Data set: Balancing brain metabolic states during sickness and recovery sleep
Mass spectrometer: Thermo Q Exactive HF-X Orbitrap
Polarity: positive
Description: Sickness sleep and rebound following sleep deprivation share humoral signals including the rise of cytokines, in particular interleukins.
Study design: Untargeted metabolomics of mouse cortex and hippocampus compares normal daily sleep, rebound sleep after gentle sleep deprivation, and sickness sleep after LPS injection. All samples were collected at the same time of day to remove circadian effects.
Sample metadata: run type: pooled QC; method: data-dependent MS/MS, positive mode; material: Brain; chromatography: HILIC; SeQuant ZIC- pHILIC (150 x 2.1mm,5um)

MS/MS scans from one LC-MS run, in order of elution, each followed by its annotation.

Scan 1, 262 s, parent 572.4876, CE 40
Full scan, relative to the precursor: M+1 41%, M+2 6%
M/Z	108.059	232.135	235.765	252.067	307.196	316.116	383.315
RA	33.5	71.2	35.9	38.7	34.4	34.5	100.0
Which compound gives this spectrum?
triacylglycerol; TG 30:0; C33H62O6; [M+NH4]+.
Peak assignments: 383.315 = C23H43O4+ (loss of C10H23NO2)

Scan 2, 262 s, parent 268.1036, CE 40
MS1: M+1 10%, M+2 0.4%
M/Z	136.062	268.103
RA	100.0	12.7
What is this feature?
Ion formula C10H14N5O4+; adduct and structure open. Confidence 0.93.
Peak assignments: 136.062 = C5H6N5+ (loss of C5H8O4); 268.103 = C10H14N5O4+ (precursor)
Chance of each structure for C10H13N5O4 [M+H]+: 2-(hydroxymethyl)-5-(2-imino-1H-purin-9-yl)oxolane-3,4-diol, N=c1nc2c(c[nH]1)ncn2C1OC(CO)C(O)C1O (0.14); Adenosine, Nc1ncnc2c1ncn2C1OC(CO)C(O)C1O (0.07); 2-(6-aminopurin-9-yl)-5-methoxyoxolane-3,4-diol, COC1OC(n2cnc3c(N)ncnc32)C(O)C1O (0.06); not listed (0.73)

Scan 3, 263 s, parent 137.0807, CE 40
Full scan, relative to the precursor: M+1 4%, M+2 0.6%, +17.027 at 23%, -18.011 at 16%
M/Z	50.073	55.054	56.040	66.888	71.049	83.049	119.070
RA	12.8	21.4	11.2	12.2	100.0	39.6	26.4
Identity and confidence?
Ion formula C5H13O4+; adduct and structure open. Confidence 1.00.
Peak assignments: 55.054 = C4H7+ (loss of CH6O4); 71.049 = C4H7O+ (loss of CH6O3); 83.049 = C5H7O+ (loss of 3 H2O); 119.070 = C5H11O3+ (loss of H2O)

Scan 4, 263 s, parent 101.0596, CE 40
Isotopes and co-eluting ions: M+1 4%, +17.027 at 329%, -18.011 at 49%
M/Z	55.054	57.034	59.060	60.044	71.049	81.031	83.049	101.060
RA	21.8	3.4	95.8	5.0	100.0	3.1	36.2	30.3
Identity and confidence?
Ion formula C5H9O2+; adduct and structure open. Possibly formed in the source. Confidence 1.00.
Peak assignments: 55.054 = C4H7+ (loss of CH2O2); 71.049 = C4H7O+ (loss of CH2O); 83.049 = C5H7O+ (loss of H2O); 101.060 = C5H9O2+ (precursor)

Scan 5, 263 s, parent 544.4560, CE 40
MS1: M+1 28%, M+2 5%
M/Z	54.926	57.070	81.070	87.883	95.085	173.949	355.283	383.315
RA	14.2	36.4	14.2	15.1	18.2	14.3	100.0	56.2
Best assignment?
Likely formula C31H58O6 ([M+NH4]+, ion C31H62NO6+). Confidence 0.97.
Peak assignments: 57.070 = C4H9+; 81.070 = C6H9+; 95.085 = C7H11+; 355.283 = C21H39O4+ (loss of C10H23NO2); 383.315 = C23H43O4+ (loss of C8H19NO2)

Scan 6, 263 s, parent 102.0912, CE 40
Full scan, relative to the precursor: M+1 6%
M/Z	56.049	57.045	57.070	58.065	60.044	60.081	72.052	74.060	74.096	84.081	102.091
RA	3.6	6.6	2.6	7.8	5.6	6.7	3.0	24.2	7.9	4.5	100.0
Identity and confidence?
Ion formula C5H12NO+; adduct and structure open. Likely class: Carboxylic acids and derivatives. Confidence 1.00.
Peak assignments: 56.049 = C3H6N+ (loss of C2H6O); 57.070 = C4H9+ (loss of CH3NO); 58.065 = C3H8N+ (loss of C2H4O); 60.044 = C2H6NO+ (loss of C3H6); 60.081 = C3H10N+ (loss of C2H2O); 74.060 = C3H8NO+ (loss of C2H4); 74.096 = C4H12N+ (loss of CO); 84.081 = C5H10N+ (loss of H2O); 102.091 = C5H12NO+ (precursor)

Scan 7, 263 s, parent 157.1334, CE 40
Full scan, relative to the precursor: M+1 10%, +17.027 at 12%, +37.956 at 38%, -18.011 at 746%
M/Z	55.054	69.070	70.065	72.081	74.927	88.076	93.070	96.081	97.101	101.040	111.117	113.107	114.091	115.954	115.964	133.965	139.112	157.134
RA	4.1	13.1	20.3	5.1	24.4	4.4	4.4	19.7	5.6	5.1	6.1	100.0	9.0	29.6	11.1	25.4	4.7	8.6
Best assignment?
Ion formula C8H17N2O+; adduct and structure open. Confidence 0.95.
Peak assignments: 55.054 = C4H7+ (loss of C4H10N2O); 69.070 = C5H9+ (loss of C3H8N2O); 70.065 = C4H8N+ (loss of C4H9NO); 72.081 = C4H10N+ (loss of C4H7NO); 88.076 = C4H10NO+ (loss of C4H7N); 93.070 = C7H9+ (loss of CH8N2O); 96.081 = C6H10N+ (loss of C2H7NO); 97.101 = C7H13+ (loss of CH4N2O); 113.107 = C6H13N2+ (loss of C2H4O); 114.091 = C6H12NO+ (loss of C2H5N); 157.134 = C8H17N2O+ (precursor)

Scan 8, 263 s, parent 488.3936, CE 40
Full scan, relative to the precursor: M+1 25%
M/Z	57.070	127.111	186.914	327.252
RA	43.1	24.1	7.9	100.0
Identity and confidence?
Tentative composition C27H54NO6+.
Peak assignments: 57.070 = C4H9+; 127.111 = C8H15O+; 327.252 = C19H35O4+ (loss of C8H19NO2)

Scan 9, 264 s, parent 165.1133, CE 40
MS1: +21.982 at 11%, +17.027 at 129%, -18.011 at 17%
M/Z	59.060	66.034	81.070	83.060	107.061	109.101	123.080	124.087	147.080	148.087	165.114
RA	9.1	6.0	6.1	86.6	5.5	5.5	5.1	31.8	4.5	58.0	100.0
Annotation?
Ion formula C8H13N4+; adduct and structure open. Confidence 1.00.
Peak assignments: 59.060 = C2H7N2+ (loss of C6H6N2); 66.034 = C4H4N+ (loss of C4H9N3); 81.070 = C6H9+ (loss of C2H4N4); 83.060 = C4H7N2+ (loss of C4H6N2); 107.061 = C6H7N2+ (loss of C2H6N2); 124.087 = C6H10N3+ (loss of C2H3N); 148.087 = C8H10N3+ (loss of NH3); 165.114 = C8H13N4+ (precursor)

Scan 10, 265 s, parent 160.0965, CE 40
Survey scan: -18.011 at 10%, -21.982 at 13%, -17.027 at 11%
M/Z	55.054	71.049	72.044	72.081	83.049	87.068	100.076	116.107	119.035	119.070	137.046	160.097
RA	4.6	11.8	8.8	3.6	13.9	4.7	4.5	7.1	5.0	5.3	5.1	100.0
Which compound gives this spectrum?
Ion formula C7H14NO3+; adduct and structure open. Confidence 1.00.
Peak assignments: 55.054 = C4H7+ (loss of C3H7NO3); 71.049 = C4H7O+ (loss of C3H7NO2); 72.044 = C3H6NO+ (loss of C4H8O2); 72.081 = C4H10N+ (loss of C3H4O3); 83.049 = C5H7O+ (loss of C2H7NO2); 100.076 = C5H10NO+ (loss of C2H4O2); 116.107 = C6H14NO+ (loss of CO2); 119.070 = C5H11O3+ (loss of C2H3N); 160.097 = C7H14NO3+ (precursor)

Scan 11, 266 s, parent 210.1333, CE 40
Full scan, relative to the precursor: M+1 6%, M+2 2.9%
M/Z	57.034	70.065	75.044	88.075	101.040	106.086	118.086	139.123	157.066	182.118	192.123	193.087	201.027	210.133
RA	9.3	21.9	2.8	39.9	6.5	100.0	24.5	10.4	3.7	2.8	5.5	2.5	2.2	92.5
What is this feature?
Ion formula C8H20NO5+; adduct and structure open. Confidence 1.00.
Peak assignments: 57.034 = C3H5O+ (loss of C5H15NO4); 70.065 = C4H8N+ (loss of C4H12O5); 88.075 = C4H10NO+ (loss of C4H10O4); 106.086 = C4H12NO2+ (loss of C4H8O3); 118.086 = C5H12NO2+ (loss of C3H8O3); 192.123 = C8H18NO4+ (loss of H2O); 210.133 = C8H20NO5+ (precursor)

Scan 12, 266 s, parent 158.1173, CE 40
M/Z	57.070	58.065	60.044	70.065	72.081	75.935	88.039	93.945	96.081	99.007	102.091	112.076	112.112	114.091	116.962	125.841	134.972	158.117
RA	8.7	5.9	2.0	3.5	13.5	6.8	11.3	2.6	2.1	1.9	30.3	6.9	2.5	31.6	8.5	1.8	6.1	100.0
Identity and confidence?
Ion formula C8H16NO2+; adduct and structure open. Confidence 0.98.
Peak assignments: 57.070 = C4H9+ (loss of C4H7NO2); 58.065 = C3H8N+ (loss of C5H8O2); 60.044 = C2H6NO+ (loss of C6H10O); 70.065 = C4H8N+ (loss of C4H8O2); 72.081 = C4H10N+ (loss of C4H6O2); 88.039 = C3H6NO2+ (loss of C5H10); 96.081 = C6H10N+ (loss of C2H6O2); 102.091 = C5H12NO+ (loss of C3H4O); 112.076 = C6H10NO+ (loss of C2H6O); 112.112 = C7H14N+ (loss of CH2O2); 114.091 = C6H12NO+ (loss of C2H4O); 158.117 = C8H16NO2+ (precursor)

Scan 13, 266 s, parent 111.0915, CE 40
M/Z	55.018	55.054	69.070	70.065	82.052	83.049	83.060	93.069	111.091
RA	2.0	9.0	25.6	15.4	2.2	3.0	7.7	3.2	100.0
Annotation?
Ion formula C6H11N2+; adduct and structure open. Confidence 1.00.
Peak assignments: 55.054 = C4H7+ (loss of C2H4N2); 69.070 = C5H9+ (loss of CH2N2); 70.065 = C4H8N+ (loss of C2H3N); 83.060 = C4H7N2+ (loss of C2H4); 111.091 = C6H11N2+ (precursor)

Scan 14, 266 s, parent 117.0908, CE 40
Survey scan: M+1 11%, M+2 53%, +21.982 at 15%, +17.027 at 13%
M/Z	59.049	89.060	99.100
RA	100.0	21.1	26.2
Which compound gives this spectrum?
Ion formula C6H13O2+; adduct and structure open. Confidence 0.99.
Peak assignments: 59.049 = C3H7O+ (loss of C3H6O); 89.060 = C4H9O2+ (loss of C2H4)

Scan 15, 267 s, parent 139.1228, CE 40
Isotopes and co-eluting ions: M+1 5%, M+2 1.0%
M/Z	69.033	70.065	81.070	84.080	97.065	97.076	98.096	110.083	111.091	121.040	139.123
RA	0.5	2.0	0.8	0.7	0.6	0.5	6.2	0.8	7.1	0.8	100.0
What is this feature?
Ion formula C8H15N2+; adduct and structure open. Confidence 1.00.
Peak assignments: 70.065 = C4H8N+ (loss of C4H7N); 81.070 = C6H9+ (loss of C2H6N2); 84.080 = C5H10N+ (loss of C3H5N); 97.076 = C5H9N2+ (loss of C3H6); 98.096 = C6H12N+ (loss of C2H3N); 111.091 = C6H11N2+ (loss of C2H4); 139.123 = C8H15N2+ (precursor)

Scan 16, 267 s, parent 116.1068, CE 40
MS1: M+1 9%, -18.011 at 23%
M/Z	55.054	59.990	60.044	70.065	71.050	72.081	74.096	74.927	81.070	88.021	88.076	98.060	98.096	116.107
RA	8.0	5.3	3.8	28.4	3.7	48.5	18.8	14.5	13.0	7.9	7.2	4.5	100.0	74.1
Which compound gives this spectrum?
Ion formula C6H14NO+; adduct and structure open. Confidence 1.00.
Peak assignments: 55.054 = C4H7+ (loss of C2H7NO); 70.065 = C4H8N+ (loss of C2H6O); 72.081 = C4H10N+ (loss of C2H4O); 74.096 = C4H12N+ (loss of C2H2O); 81.070 = C6H9+ (loss of H2O + NH3); 88.076 = C4H10NO+ (loss of C2H4); 98.096 = C6H12N+ (loss of H2O); 116.107 = C6H14NO+ (precursor)

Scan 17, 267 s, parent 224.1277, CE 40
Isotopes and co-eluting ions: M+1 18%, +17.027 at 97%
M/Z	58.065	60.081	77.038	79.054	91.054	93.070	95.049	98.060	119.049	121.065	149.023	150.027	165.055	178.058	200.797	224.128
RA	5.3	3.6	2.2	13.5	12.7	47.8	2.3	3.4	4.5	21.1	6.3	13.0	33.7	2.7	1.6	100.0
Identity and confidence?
Ion formula C12H18NO3+; adduct and structure open. Confidence 1.00.
Peak assignments: 58.065 = C3H8N+ (loss of C9H10O3); 60.081 = C3H10N+ (loss of C9H8O3); 77.038 = C6H5+ (loss of C6H13NO3); 79.054 = C6H7+ (loss of C6H11NO3); 91.054 = C7H7+ (loss of C5H11NO3); 93.070 = C7H9+ (loss of C5H9NO3); 95.049 = C6H7O+ (loss of C6H11NO2); 98.060 = C5H8NO+ (loss of C7H10O2); 119.049 = C8H7O+ (loss of C4H11NO2); 121.065 = C8H9O+ (loss of C4H9NO2); 165.055 = C9H9O3+ (loss of C3H9N); 224.128 = C12H18NO3+ (precursor)
Chance of each structure for C12H18NO3 [M]+: tyrosine betaine, C[N+](C)(C)C(Cc1ccc(O)cc1)C(=O)O (0.10); C[N+](C)(C)CC(OC(=O)O)c1ccccc1 (in silico) (0.05); not listed (0.85)

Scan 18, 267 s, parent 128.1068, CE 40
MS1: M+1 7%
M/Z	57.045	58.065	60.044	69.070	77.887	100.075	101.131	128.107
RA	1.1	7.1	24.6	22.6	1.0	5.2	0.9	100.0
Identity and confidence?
Ion formula C7H14NO+; adduct and structure open. Confidence 1.00.
Peak assignments: 58.065 = C3H8N+ (loss of C4H6O); 60.044 = C2H6NO+ (loss of C5H8); 69.070 = C5H9+ (loss of C2H5NO); 100.075 = C5H10NO+ (loss of C2H4); 128.107 = C7H14NO+ (precursor)

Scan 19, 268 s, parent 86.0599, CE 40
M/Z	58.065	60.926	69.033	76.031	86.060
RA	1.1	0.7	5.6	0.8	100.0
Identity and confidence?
Ion formula C4H8NO+; adduct and structure open. Possibly formed in the source. Confidence 1.00.
Peak assignments: 58.065 = C3H8N+ (loss of CO); 69.033 = C4H5O+ (loss of NH3); 86.060 = C4H8NO+ (precursor)

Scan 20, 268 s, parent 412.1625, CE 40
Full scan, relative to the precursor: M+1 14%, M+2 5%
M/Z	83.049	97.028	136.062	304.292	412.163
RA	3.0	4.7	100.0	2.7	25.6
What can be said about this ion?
Not annotated.

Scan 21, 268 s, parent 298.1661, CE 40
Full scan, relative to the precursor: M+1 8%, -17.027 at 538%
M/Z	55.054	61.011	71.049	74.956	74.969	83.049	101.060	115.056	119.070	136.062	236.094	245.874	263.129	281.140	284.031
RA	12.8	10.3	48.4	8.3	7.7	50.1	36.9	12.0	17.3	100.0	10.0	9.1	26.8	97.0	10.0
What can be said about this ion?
Best formula C16H19N5O as [M+H]+; not identified further.
Peak assignments: 55.054 = C4H7+; 71.049 = C4H7O+; 83.049 = C5H7O+; 136.062 = C5H6N5+ (loss of C11H14O); 236.094 = C15H12N2O+•; 263.129 = C16H15N4+ (loss of H2O + NH3); 281.140 = C16H17N4O+ (loss of NH3)

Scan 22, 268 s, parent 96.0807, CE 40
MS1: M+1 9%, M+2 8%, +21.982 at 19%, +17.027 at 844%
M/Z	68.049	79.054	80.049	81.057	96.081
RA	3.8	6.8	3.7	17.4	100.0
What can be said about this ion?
Likely formula C6H9N ([M+H]+, ion C6H10N+). Confidence 0.94.
Peak assignments: 68.049 = C4H6N+ (loss of C2H4); 79.054 = C6H7+ (loss of NH3); 80.049 = C5H6N+ (loss of CH4); 96.081 = C6H10N+ (precursor)
Chance of each structure for C6H9N [M+H]+: 2,5-Dimethyl-1H-pyrrole, Cc1ccc(C)[nH]1 (0.29); 2,4-dimethyl-1H-pyrrole, Cc1c[nH]c(C)c1 (0.06); 2,3-dimethyl-1H-pyrrole, Cc1cc[nH]c1C (0.05); 3,4-dimethyl-1H-pyrrole, Cc1c[nH]cc1C (0.03); not listed (0.57)

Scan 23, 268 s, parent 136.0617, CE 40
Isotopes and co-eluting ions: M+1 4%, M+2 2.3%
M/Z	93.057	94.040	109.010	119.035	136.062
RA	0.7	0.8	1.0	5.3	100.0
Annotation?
Ion formula C5H6N5+; adduct and structure open. Confidence 1.00.
Peak assignments: 94.040 = C4H4N3+ (loss of CH2N2); 119.035 = C5H3N4+ (loss of NH3); 136.062 = C5H6N5+ (precursor)

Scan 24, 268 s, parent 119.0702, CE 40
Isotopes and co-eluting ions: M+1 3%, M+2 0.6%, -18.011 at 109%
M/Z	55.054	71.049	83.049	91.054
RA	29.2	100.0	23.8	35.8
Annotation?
Ion formula C5H11O3+; adduct and structure open. Possibly formed in the source. Confidence 1.00.
Peak assignments: 55.054 = C4H7+ (loss of CH2O2 + H2O); 71.049 = C4H7O+ (loss of CH4O2); 83.049 = C5H7O+ (loss of 2 H2O)

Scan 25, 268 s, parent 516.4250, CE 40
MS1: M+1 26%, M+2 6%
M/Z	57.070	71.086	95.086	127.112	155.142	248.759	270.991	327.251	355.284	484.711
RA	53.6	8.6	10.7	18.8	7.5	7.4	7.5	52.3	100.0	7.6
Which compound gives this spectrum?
Likely formula C29H54O6 ([M+NH4]+, ion C29H58NO6+). Confidence 0.96.
Peak assignments: 57.070 = C4H9+; 71.086 = C5H11+; 95.086 = C7H11+; 127.112 = C8H15O+; 155.142 = C10H19O+; 355.284 = C21H39O4+ (loss of C8H19NO2)

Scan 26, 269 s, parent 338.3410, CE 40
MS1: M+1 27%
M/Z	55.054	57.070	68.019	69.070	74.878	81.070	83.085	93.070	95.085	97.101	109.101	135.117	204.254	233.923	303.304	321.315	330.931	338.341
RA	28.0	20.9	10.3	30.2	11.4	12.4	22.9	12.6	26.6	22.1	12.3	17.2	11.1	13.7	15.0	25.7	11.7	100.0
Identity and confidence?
Ion formula C22H44NO+; adduct and structure open. Confidence 1.00.
Peak assignments: 55.054 = C4H7+; 57.070 = C4H9+; 69.070 = C5H9+; 81.070 = C6H9+; 83.085 = C6H11+; 93.070 = C7H9+; 95.085 = C7H11+; 97.101 = C7H13+; 109.101 = C8H13+; 135.117 = C10H15+; 303.304 = C22H39+ (loss of H2O + NH3); 321.315 = C22H41O+ (loss of NH3); 338.341 = C22H44NO+ (precursor)

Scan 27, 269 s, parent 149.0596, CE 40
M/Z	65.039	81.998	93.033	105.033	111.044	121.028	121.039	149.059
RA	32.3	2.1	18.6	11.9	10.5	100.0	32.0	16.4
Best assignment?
Ion formula C9H9O2+; adduct and structure open. Confidence 1.00.
Peak assignments: 65.039 = C5H5+ (loss of C4H4O2); 93.033 = C6H5O+ (loss of C3H4O); 105.033 = C7H5O+ (loss of C2H4O); 111.044 = C6H7O2+ (loss of C3H2); 121.028 = C7H5O2+ (loss of C2H4); 149.059 = C9H9O2+ (precursor)
Chance of each structure for C9H10O3 [M+H-H2O]+: Ethyl salicylate, CCOC(=O)c1ccccc1O (0.20); 2-Ethoxybenzoic acid, CCOc1ccccc1C(=O)O (0.03); not listed (0.77)

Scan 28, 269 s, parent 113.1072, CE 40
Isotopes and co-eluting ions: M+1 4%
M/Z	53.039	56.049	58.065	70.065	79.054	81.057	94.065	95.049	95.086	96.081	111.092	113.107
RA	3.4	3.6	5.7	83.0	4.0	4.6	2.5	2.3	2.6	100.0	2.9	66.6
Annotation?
Ion formula C6H13N2+; adduct and structure open. Confidence 1.00.
Peak assignments: 58.065 = C3H8N+ (loss of C3H5N); 70.065 = C4H8N+ (loss of C2H5N); 96.081 = C6H10N+ (loss of NH3); 113.107 = C6H13N2+ (precursor)

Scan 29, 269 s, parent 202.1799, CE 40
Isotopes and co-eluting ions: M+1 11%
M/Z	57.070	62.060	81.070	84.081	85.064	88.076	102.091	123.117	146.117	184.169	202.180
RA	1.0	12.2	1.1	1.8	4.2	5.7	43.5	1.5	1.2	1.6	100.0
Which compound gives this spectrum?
Putatively 4-Hydroxy-1-(2-hydroxyethyl)-2,2,6,6-tetramethylpiperidine (C11H23NO2, [M+H]+): CC1(C)CC(O)CC(C)(C)N1CCO.
Peak assignments: 62.060 = C2H8NO+ (loss of C9H16O); 81.070 = C6H9+ (loss of C5H15NO2); 84.081 = C5H10N+ tetrahydropyridinium (piperidine type); 85.064 = C5H9O+ (loss of C6H15NO); 88.076 = C4H10NO+ (loss of C7H14O); 102.091 = C5H12NO+ (loss of C6H12O); 123.117 = C9H15+ (loss of C2H9NO2); 146.117 = C7H16NO2+ (loss of C4H8); 202.180 = C11H24NO2+ (precursor)
